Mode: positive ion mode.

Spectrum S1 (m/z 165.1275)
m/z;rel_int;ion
43.018;17;C2H3O+
55.018;5;
55.054;8;C4H7+
57.033;15;C3H5O+
67.054;25;C5H7+ (loss of C6H10O)
69.033;14;C4H5O+ (loss of C7H12)
69.070;16;C5H9+ (loss of C6H8O)
79.054;14;C6H7+ (loss of C5H10O)
81.070;64;C6H9+ (loss of C5H8O)
83.049;9;C5H7O+ (loss of C6H10)
83.086;6;
85.065;8;C5H9O+ (loss of C6H8)
91.054;26;C7H7+ (loss of C4H10O)
93.070;40;C7H9+ (loss of C4H8O)
95.049;21;C6H7O+ (loss of C5H10)
95.086;61;C7H11+ (loss of C4H6O)
97.065;29;C6H9O+ (loss of C5H8)
105.070;56;C8H9+ (loss of C3H8O)
107.085;49;C8H11+ (loss of C3H6O)
109.065;31;C7H9O+ (loss of C4H8)
109.101;67;C8H13+ (loss of C3H4O)
119.085;81;C9H11+ (loss of C2H6O)
121.101;85;
123.044;9;
123.080;72;
123.117;30;C9H15+ (loss of C2H2O)
137.060;8;
137.096;53;C9H13O+ (loss of C2H4)
137.133;11;C10H17+ (loss of CO)
147.080;31;
147.117;170;C11H15+ (loss of H2O)
165.127;999;C11H17O+ (precursor)
The ion is C11H17O+. Class: Organooxygen compounds. RT = 7.7 min

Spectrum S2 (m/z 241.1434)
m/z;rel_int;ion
69.070;98;C5H9+
73.040;149;
81.070;102;C6H9+
83.049;102;C5H7O+
93.070;99;C7H9+
95.086;139;C7H11+
97.101;85;C7H13+
107.085;191;C8H11+
109.101;113;C8H13+
111.044;319;C6H7O2+
111.080;73;C7H11O+
119.086;75;C9H11+
121.101;357;
123.080;107;
125.059;91;C7H9O2+
125.096;179;C8H13O+
133.102;74;C10H13+
135.117;423;C10H15+
139.076;139;C8H11O2+
145.101;98;C11H13+ (loss of C2H8O4)
149.132;202;C11H17+ (loss of C2H4O4)
159.117;133;C12H15+ (loss of CH6O4)
163.112;188;C11H15O+ (loss of C2H6O3)
165.091;70;C10H13O2+ (loss of C3H8O2)
167.143;660;C11H19O+ (loss of C2H2O3)
177.127;306;C12H17O+ (loss of CH2O2 + H2O)
181.122;159;C11H17O2+ (loss of C2H4O2)
187.112;77;C13H15O+ (loss of 3 H2O)
195.117;73;
195.138;299;C12H19O2+ (loss of CH2O2)
202.078;610;
203.084;107;
205.122;400;C13H17O2+ (loss of 2 H2O)
223.133;598;C13H19O3+ (loss of H2O)
223.169;109;
241.143;999;C13H21O4+ (precursor)
The ion is C13H21O4+. RT = 7.8 min

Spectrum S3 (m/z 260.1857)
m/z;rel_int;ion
105.070;25;
123.117;25;
147.117;282;C11H15+
165.127;227;C11H17O+ (loss of C2H9NO3)
175.112;105;C12H15O+ (loss of CH11NO3)
193.122;999;C12H17O2+ (loss of CH9NO2)
197.153;92;C12H21O2+ (loss of CH5NO2)
202.078;342;
203.084;53;
211.133;207;C12H19O3+ (loss of CH7NO)
225.148;358;C13H21O3+ (loss of H2O + NH3)
229.143;557;C12H21O4+ (loss of CH5N)
243.159;479;C13H23O4+ (loss of NH3)
The ion is C13H26NO4+. RT = 7.8 min

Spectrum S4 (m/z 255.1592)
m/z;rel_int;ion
67.054;87;C5H7+
79.054;48;C6H7+
81.070;174;C6H9+
83.049;119;C5H7O+
83.086;50;C6H11+
93.070;92;C7H9+
95.086;162;C7H11+
97.065;72;C6H9O+
107.086;134;C8H11+
109.101;74;C8H13+
111.044;569;C6H7O2+
111.081;45;C7H11O+
121.065;55;C8H9O+
121.101;56;
123.117;99;C9H15+
125.060;67;C7H9O2+
131.086;47;C10H11+
133.101;47;C10H13+
135.117;92;C10H15+
139.076;56;C8H11O2+
145.101;116;C11H13+
149.133;198;C11H17+
159.117;135;C12H15+ (loss of C2H8O4)
167.143;999;C11H19O+ (loss of C3H4O3)
177.127;205;C12H17O+ (loss of C2H6O3)
187.112;99;C13H15O+ (loss of CH8O3)
195.138;453;C12H19O2+ (loss of C2H4O2)
202.078;450;
203.082;99;
205.122;236;C13H17O2+ (loss of CH6O2)
209.133;63;
223.133;394;C13H19O3+ (loss of CH4O)
231.891;52;
237.149;109;C14H21O3+ (loss of H2O)
241.143;866;C13H21O4+ (loss of CH2)
255.159;202;C14H23O4+ (precursor)
The ion is C14H23O4+. RT = 7.8 min

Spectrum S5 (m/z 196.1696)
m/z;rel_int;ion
57.070;22;C4H9+
58.065;38;C3H8N+
69.070;11;
81.070;9;
82.065;7;
92.967;10;
93.070;9;
95.086;21;C7H11+
97.101;9;
110.977;8;
121.101;56;
122.105;17;
126.972;20;
136.120;12;
138.128;350;C9H16N+ (loss of C3H6O)
146.104;8;
149.962;10;
150.128;19;C10H16N+ (loss of C2H6O)
150.135;7;
154.095;11;
164.115;20;
172.978;35;
172.990;11;
178.131;14;
178.159;8;
178.991;11;
181.101;9;
196.170;999;C12H22NO+ (precursor)
The ion is C12H22NO+. RT = 7.8 min

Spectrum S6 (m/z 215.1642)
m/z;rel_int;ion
57.033;550;C3H5O+
67.054;43;C5H7+
69.070;50;C5H9+
73.065;39;C4H9O+
74.096;33;
81.070;175;C6H9+
83.086;62;C6H11+
85.065;98;C5H9O+
95.086;445;C7H11+
97.101;149;C7H13+
105.070;37;C8H9+
107.086;175;C8H11+
109.101;175;C8H13+
111.117;38;C8H15+
119.086;90;C9H11+ (loss of C3H12O3)
121.101;67;
123.080;62;
133.101;90;C10H13+ (loss of C2H10O3)
137.096;65;C9H13O+ (loss of C3H10O2)
137.133;35;C10H17+ (loss of C2H6O3)
151.075;38;
151.148;311;C11H19+ (loss of CH2O2 + H2O)
159.021;72;
159.117;52;
161.133;322;C12H17+ (loss of 3 H2O)
165.091;40;
169.101;45;
169.159;159;C11H21O+ (loss of CH2O2)
173.096;54;
173.133;32;
179.143;102;C12H19O+ (loss of 2 H2O)
187.112;55;
197.154;77;C12H21O2+ (loss of H2O)
202.078;322;
203.084;46;
215.164;999;C12H23O3+ (precursor)
C12H23O3+; most likely C12H22O3 as [M+H]+. No structure assigned. RT = 7.8 min.
Possible structures for C12H22O3 [M+H]+ (probability): 10-oxododecanoic acid, CCC(=O)CCCCCCCCC(=O)O (13%) | none of these (87%)

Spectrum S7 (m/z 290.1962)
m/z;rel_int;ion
67.054;38;
81.070;32;
83.049;50;C5H7O+
85.065;83;C5H9O+
97.065;27;
111.044;245;C6H7O2+
115.076;21;
121.101;106;
125.060;281;C7H9O2+
129.055;37;
129.091;24;
135.117;123;C10H15+
143.070;57;C7H11O3+
145.101;96;C11H13+
161.081;36;
163.112;930;C11H15O+
165.127;56;C11H17O+
169.086;28;
175.097;34;
176.071;36;
181.123;26;
191.107;225;C12H15O2+ (loss of C2H13NO3)
195.138;826;C12H19O2+ (loss of C2H9NO3)
202.078;376;
203.085;62;
209.117;658;C12H17O3+ (loss of C2H11NO2)
223.133;90;C13H19O3+ (loss of CH9NO2)
227.128;21;
241.143;999;C13H21O4+ (loss of CH7NO)
272.172;33;
273.170;216;C14H25O5+ (loss of NH3)
The ion is C14H28NO5+. RT = 7.8 min

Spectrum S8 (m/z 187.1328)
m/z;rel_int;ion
43.018;60;C2H3O+
55.054;33;
59.049;72;C3H7O+
67.054;91;C5H7+
71.049;62;C4H7O+
81.070;304;C6H9+
83.086;276;C6H11+
85.065;36;
88.022;47;
91.054;31;
91.955;24;
93.070;124;C7H9+ (loss of C3H10O3)
95.085;43;C7H11+ (loss of C3H8O3)
97.101;40;
105.070;38;
107.085;42;C8H11+ (loss of C2H8O3)
109.101;131;C8H13+ (loss of C2H6O3)
111.080;56;C7H11O+ (loss of C3H8O2)
114.971;71;
119.950;32;
119.975;28;
123.117;999;C9H15+ (loss of CH2O2 + H2O)
127.112;29;
131.086;61;
133.101;370;C10H13+ (loss of 3 H2O)
141.127;96;C9H17O+ (loss of CH2O2)
145.101;94;
151.112;134;C10H15O+ (loss of 2 H2O)
155.070;22;
159.080;43;
159.117;88;
163.940;83;
169.122;97;C10H17O2+ (loss of H2O)
172.088;26;
181.951;85;
187.133;761;C10H19O3+ (precursor)
The ion is C10H19O3+. May be an in-source fragment. RT = 7.8 min

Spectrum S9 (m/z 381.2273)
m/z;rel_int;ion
69.070;51;C5H9+
81.070;75;C6H9+
95.085;66;C7H11+
97.065;49;C6H9O+
107.086;73;C8H11+
109.065;39;
109.101;40;
119.086;45;C9H11+
121.101;66;
123.080;70;
133.101;62;C10H13+
135.081;41;C9H11O+
137.096;38;
139.075;49;C8H11O2+
145.101;43;C11H13+
151.075;40;
161.096;39;
177.127;41;C12H17O+
193.084;42;
199.113;38;
202.078;999;
203.084;159;
209.080;40;
233.152;52;
285.185;64;C19H25O2+ (loss of C2H8O4)
293.174;39;
303.159;39;
317.212;90;C20H29O3+ (loss of CH2O2 + H2O)
321.187;39;
335.222;122;C20H31O4+ (loss of CH2O2)
345.169;70;
345.207;48;C21H29O4+ (loss of 2 H2O)
349.165;47;
363.157;50;
363.217;255;C21H31O5+ (loss of H2O)
381.225;210;C21H33O6+ (precursor)
Best ion formula, uncertain: C21H33O6+. RT = 7.9 min

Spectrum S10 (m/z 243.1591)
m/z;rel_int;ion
69.070;41;C5H9+
81.070;58;C6H9+
83.086;39;
95.086;66;C7H11+
105.070;93;C8H9+
107.085;56;C8H11+
109.065;45;C7H9O+
109.101;37;
119.086;45;C9H11+
121.101;47;
123.080;58;
123.117;60;C9H15+
133.101;55;C10H13+
137.096;44;C9H13O+
147.080;41;C10H11O+ (loss of C3H12O3)
147.117;545;C11H15+ (loss of C2H8O4)
157.101;43;C12H13+ (loss of CH10O4)
165.127;219;C11H17O+ (loss of C2H6O3)
175.112;199;C12H15O+ (loss of CH8O3)
183.117;60;
183.138;64;C11H19O2+ (loss of C2H4O2)
193.122;999;C12H17O2+ (loss of CH6O2)
197.132;83;
197.154;61;C12H21O2+ (loss of CH2O2)
201.128;43;
202.078;565;
203.083;64;
207.138;40;
211.133;83;C12H19O3+ (loss of CH4O)
215.107;47;
215.143;39;
225.127;76;
225.149;112;C13H21O3+ (loss of H2O)
226.216;52;
229.143;610;C12H21O4+ (loss of CH2)
243.159;126;C13H23O4+ (precursor)
C13H23O4+; most likely C13H22O4 as [M+H]+. No structure assigned. RT = 7.9 min

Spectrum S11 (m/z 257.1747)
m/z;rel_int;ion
81.070;27;
91.054;25;
95.049;210;C6H7O+
95.086;28;
97.065;28;
99.044;56;C5H7O2+
105.070;20;
107.086;32;
109.065;42;C7H9O+
109.101;28;
111.044;20;
119.086;39;
121.101;30;
125.096;26;
133.101;27;
145.101;22;
147.117;36;
149.096;31;
151.112;22;
161.132;40;
165.127;23;
171.117;34;
179.143;36;
189.127;44;C13H17O+ (loss of CH8O3)
197.132;21;
197.144;22;
197.154;127;C12H21O2+ (loss of C2H4O2)
202.078;167;
203.084;27;
207.138;491;C13H19O2+ (loss of CH6O2)
225.149;999;C13H21O3+ (loss of CH4O)
239.164;67;C14H23O3+ (loss of H2O)
257.174;28;C14H25O4+ (precursor)
C14H25O4+; most likely C14H24O4 as [M+H]+. No structure assigned. RT = 7.9 min

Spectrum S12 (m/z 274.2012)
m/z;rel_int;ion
95.049;45;C6H7O+
111.044;22;
151.111;25;
179.143;35;
189.127;21;
197.154;241;C12H21O2+ (loss of C2H7NO2)
202.078;175;
203.083;30;
207.138;197;C13H19O2+ (loss of CH9NO2)
225.148;999;C13H21O3+ (loss of CH7NO)
239.164;69;C14H23O3+ (loss of H2O + NH3)
257.176;43;
C14H28NO4+; most likely C14H24O4 as [M+NH4]+. No structure assigned. RT = 7.9 min

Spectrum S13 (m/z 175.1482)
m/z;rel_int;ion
43.018;6;
55.054;7;
56.965;7;
67.054;11;C5H7+
69.034;6;
69.070;17;C5H9+
70.017;5;
79.054;6;
81.070;58;C6H9+ (loss of C7H10)
83.086;13;C6H11+ (loss of C7H8)
88.022;9;
91.054;43;C7H7+ (loss of C6H12)
92.900;6;
93.070;52;C7H9+ (loss of C6H10)
95.086;57;C7H11+ (loss of C6H8)
105.070;87;C8H9+ (loss of C5H10)
105.944;6;
107.086;28;C8H11+ (loss of C5H8)
109.101;14;C8H13+ (loss of C5H6)
114.054;5;
115.054;6;
115.892;6;
119.085;188;C9H11+ (loss of C4H8)
121.101;9;
129.070;7;
131.086;17;C10H11+ (loss of C3H8)
133.065;8;
133.101;200;C10H13+ (loss of C3H6)
142.078;7;
143.072;8;
147.080;36;
147.117;121;C11H15+ (loss of C2H4)
151.938;21;
157.101;33;
160.088;10;
175.148;999;C13H19+ (precursor)
The ion is C13H19+. RT = 8.0 min.
Possible structures for C13H20O [M+H-H2O]+ (probability): 2,5,5-trimethyl-1,3,6,7-tetrahydronaphthalen-2-ol, CC1(O)CC=C2C(=CCCC2(C)C)C1 (12%) | CC1=CC2=CC(O)CC(C)(C)C2CC1 (in silico) (3%) | none of these (85%)

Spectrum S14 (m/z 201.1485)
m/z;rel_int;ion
57.033;184;C3H5O+
67.054;85;C5H7+
81.070;256;C6H9+
95.085;27;
109.101;31;
123.117;999;C9H15+ (loss of C2H6O3)
133.101;53;C10H13+ (loss of CH8O3)
151.112;113;C10H15O+ (loss of CH6O2)
169.122;128;C10H17O2+ (loss of CH4O)
187.133;260;C10H19O3+ (loss of CH2)
201.148;28;C11H21O3+ (precursor)
C11H21O3+; most likely C11H20O3 as [M+H]+. No structure assigned. RT = 8.0 min

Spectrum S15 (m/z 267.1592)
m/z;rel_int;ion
69.070;34;C5H9+
81.070;35;C6H9+
85.028;47;C4H5O2+
93.070;44;C7H9+
95.049;82;C6H7O+
95.085;37;C7H11+
103.039;256;C4H7O3+
107.085;47;C8H11+
109.065;85;C7H9O+
109.101;49;C8H13+
113.060;39;C6H9O2+
119.086;59;C9H11+
121.101;57;
123.044;40;C7H7O2+
123.080;83;
125.096;43;C8H13O+
133.101;40;C10H13+
137.096;43;C9H13O+
147.117;63;C11H15+
153.091;92;C9H13O2+
161.132;40;C12H17+
165.127;821;C11H17O+
169.086;82;C9H13O3+ (loss of C6H10O)
179.070;39;C10H11O3+ (loss of C5H12O)
189.127;50;C13H17O+ (loss of C2H6O3)
193.086;158;C11H13O3+ (loss of C4H10O)
202.078;351;
203.083;73;
203.143;56;C14H19O+ (loss of CH2O2 + H2O)
207.137;53;C13H19O2+ (loss of C2H4O2)
221.153;60;C14H21O2+ (loss of CH2O2)
223.112;42;
231.138;128;C15H19O2+ (loss of 2 H2O)
235.133;37;C14H19O3+ (loss of CH4O)
249.148;581;C15H21O3+ (loss of H2O)
267.159;999;C15H23O4+ (precursor)
The ion is C15H23O4+. RT = 8.0 min

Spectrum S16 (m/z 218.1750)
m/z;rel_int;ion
57.033;92;C3H5O+
57.070;24;
67.054;47;C5H7+
81.070;167;C6H9+
95.086;25;
98.060;34;
113.096;25;
123.117;999;C9H15+ (loss of C2H9NO3)
133.101;67;C10H13+ (loss of CH11NO3)
151.112;171;C10H15O+ (loss of CH9NO2)
156.138;21;
169.122;200;C10H17O2+ (loss of CH7NO)
187.133;682;C10H19O3+ (loss of CH5N)
201.148;270;C11H21O3+ (loss of NH3)
202.078;411;
203.083;75;
C11H24NO3+; most likely C11H20O3 as [M+NH4]+. No structure assigned. Class: Fatty Acyls. RT = 8.0 min

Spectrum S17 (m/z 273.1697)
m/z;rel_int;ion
69.034;167;C4H5O+
81.070;58;C6H9+
95.086;99;C7H11+
97.065;71;C6H9O+
113.060;62;C6H9O2+
119.086;57;C9H11+
121.101;97;
125.060;45;C7H9O2+
131.086;83;C10H11+
135.117;73;C10H15+
139.112;232;C9H15O+
145.101;134;C11H13+
147.117;49;C11H15+
149.096;37;
157.101;40;
163.112;325;C11H15O+
167.107;194;C10H15O2+
173.096;38;
175.112;38;
181.123;94;C11H17O2+ (loss of C3H8O3)
185.133;40;
191.107;218;C12H15O2+ (loss of C2H10O3)
195.138;122;C12H19O2+ (loss of C2H6O3)
199.112;42;
199.149;43;
202.078;450;
203.084;83;
209.117;623;C12H17O3+ (loss of C2H8O2)
213.091;43;
213.128;50;
227.106;46;
227.128;999;C12H19O4+ (loss of C2H6O)
241.143;191;C13H21O4+ (loss of CH4O)
255.138;76;
255.174;67;
273.167;94;C14H25O5+ (precursor)
C14H25O5+; most likely C14H24O5 as [M+H]+. No structure assigned. RT = 8.1 min

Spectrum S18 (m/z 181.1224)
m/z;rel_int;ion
69.070;6;C5H9+
81.070;14;C6H9+
93.070;17;C7H9+ (loss of C4H8O2)
95.085;32;C7H11+ (loss of C4H6O2)
97.065;10;
107.086;45;C8H11+ (loss of C3H6O2)
109.101;6;C8H13+ (loss of C3H4O2)
121.065;8;
121.101;67;
123.080;26;
125.060;16;C7H9O2+ (loss of C4H8)
135.080;6;
135.117;113;C10H15+ (loss of CH2O2)
137.133;6;C10H17+ (loss of CO2)
139.039;8;
139.075;25;C8H11O2+ (loss of C3H6)
145.101;24;C11H13+ (loss of 2 H2O)
153.127;10;C10H17O+ (loss of CO)
163.076;7;
163.112;101;C11H15O+ (loss of H2O)
163.148;6;
181.122;999;C11H17O2+ (precursor)
C11H16O2, seen as [M+H]+. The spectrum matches Dihydroactinidiolide, CC1(C)CCCC2(C)OC(=O)C=C12 (MSI level 2). RT = 8.1 min

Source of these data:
Listed for the study as a whole: Synechococcus, environmental samples
MS platform: Orbitrap Exploris 480
Preparation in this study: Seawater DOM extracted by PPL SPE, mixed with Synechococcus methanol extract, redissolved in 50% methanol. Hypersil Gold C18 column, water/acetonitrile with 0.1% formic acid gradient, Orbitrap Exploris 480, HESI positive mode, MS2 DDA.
Study design: An interlaboratory ring trial of LC-MS/MS on dissolved organic matter (DOM) from seawater mixed with a Synechococcus algal extract at defined proportions. The design compares sample mixes of marine DOM and algal extract, with blanks and QC mixes, to test reproducibility across laboratories.
This injection: method: Pos mode, MS2, Orbitrap Exploris 480, C18; material: DOM extract with high algal extract (45 ug)
Project: DOM Interlab Ring Trial LCMS - Lab 26
